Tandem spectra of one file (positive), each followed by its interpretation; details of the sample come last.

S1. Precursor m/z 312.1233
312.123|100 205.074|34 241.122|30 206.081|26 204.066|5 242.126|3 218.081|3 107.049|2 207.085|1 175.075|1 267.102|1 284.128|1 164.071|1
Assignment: The ion is C18H18NO4+. RT 8.5 min.
Peaks: 312.123 = C18H18NO4+ (precursor); 241.122 = C16H17O2+ (C2HNO2 lost); 218.081 = C12H12NO3+ (C6H6O lost); 206.081 = C11H12NO3+; 205.074 = C11H11NO3+•; 204.066 = C11H10NO3+; 107.049 = C7H7O+

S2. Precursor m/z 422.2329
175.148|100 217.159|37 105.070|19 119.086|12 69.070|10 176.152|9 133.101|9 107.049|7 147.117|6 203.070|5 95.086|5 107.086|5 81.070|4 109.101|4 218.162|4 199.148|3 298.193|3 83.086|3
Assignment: The ion is C26H32NO4+. RT 8.6 min.
Peaks: 217.159 = C15H21O+; 203.070 = C12H11O3+; 175.148 = C13H19+; 147.117 = C11H15+; 133.101 = C10H13+; 119.086 = C9H11+; 107.086 = C8H11+; 107.049 = C7H7O+; 105.070 = C8H9+; 95.086 = C7H11+; 81.070 = C6H9+; 69.070 = C5H9+

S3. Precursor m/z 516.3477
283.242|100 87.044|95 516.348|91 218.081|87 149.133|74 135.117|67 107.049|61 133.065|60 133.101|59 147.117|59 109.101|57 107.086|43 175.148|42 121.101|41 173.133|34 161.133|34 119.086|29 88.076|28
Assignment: Level 4: C34H46NO3+. RT 8.8 min.
Peaks: 516.348 = C34H46NO3+ (precursor); 283.242 = C21H31+; 218.081 = C12H12NO3+; 175.148 = C13H19+; 173.133 = C13H17+; 161.133 = C12H17+; 149.133 = C11H17+; 147.117 = C11H15+; 135.117 = C10H15+; 133.101 = C10H13+; 133.065 = C9H9O+; 119.086 = C9H11+; 109.101 = C8H13+; 107.086 = C8H11+; 107.049 = C7H7O+; 88.076 = C4H10NO+; 87.044 = C4H7O2+

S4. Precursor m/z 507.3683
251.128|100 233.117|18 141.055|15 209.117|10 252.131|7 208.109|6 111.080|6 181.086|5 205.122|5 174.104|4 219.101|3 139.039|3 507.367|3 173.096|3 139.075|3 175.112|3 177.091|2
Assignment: Best ion formula, uncertain: C30H51O6+. RT 9.1 min.
Peaks: 507.367 = C30H51O6+ (precursor); 251.128 = C14H19O4+; 233.117 = C14H17O3+; 209.117 = C12H17O3+; 205.122 = C13H17O2+; 181.086 = C10H13O3+; 141.055 = C7H9O3+; 111.080 = C7H11O+

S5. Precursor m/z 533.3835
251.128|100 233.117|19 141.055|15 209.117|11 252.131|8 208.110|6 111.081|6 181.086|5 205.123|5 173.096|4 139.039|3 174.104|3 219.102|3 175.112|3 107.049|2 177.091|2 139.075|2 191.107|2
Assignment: The ion is C32H53O6+. RT 9.2 min.
Peaks: 251.128 = C14H19O4+; 233.117 = C14H17O3+; 209.117 = C12H17O3+; 205.123 = C13H17O2+; 181.086 = C10H13O3+; 141.055 = C7H9O3+; 111.081 = C7H11O+

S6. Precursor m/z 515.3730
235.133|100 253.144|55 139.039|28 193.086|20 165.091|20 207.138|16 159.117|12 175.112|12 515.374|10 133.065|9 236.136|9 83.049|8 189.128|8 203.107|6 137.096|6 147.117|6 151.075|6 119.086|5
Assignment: Best ion formula, uncertain: C32H51O5+. RT 9.5 min.
Peaks: 515.374 = C32H51O5+ (precursor); 253.144 = C14H21O4+; 235.133 = C14H19O3+; 207.138 = C13H19O2+; 203.107 = C13H15O2+; 193.086 = C11H13O3+; 189.128 = C13H17O+; 175.112 = C12H15O+; 165.091 = C10H13O2+; 159.117 = C12H15+; 151.075 = C9H11O2+; 147.117 = C11H15+; 139.039 = C7H7O3+; 137.096 = C9H13O+; 133.065 = C9H9O+; 119.086 = C9H11+; 83.049 = C5H7O+

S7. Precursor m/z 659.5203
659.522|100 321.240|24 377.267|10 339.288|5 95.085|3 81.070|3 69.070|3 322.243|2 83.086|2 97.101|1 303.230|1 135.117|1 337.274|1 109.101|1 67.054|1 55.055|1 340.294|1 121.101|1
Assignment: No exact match. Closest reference: DG 36:2 ([M+Na]+ 643.5272), shifted by +15.9949 (+O). (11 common, 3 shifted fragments) Ion C39H72NaO6+, neutral C39H72O6. The formula is firmer than the structure. RT 11.0 min.
Peaks: 659.522 = C39H72NaO6+ (precursor); 377.267 = C21H38NaO4+; 339.288 = C19H40NaO3+; 321.240 = C18H34NaO3+; 135.117 = C10H15+; 109.101 = C8H13+; 97.101 = C7H13+; 95.085 = C7H11+; 83.086 = C6H11+; 81.070 = C6H9+; 69.070 = C5H9+; 67.054 = C5H7+

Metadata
Sample origin: Alternaria
Mass spectrometer: Q Exactive
Preparation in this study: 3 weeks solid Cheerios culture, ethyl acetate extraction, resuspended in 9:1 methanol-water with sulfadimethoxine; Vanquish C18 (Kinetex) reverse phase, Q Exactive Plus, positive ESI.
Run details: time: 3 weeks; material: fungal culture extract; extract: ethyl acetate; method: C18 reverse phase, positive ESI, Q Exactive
Dataset: Chemical and Genetic Fungal Diversity
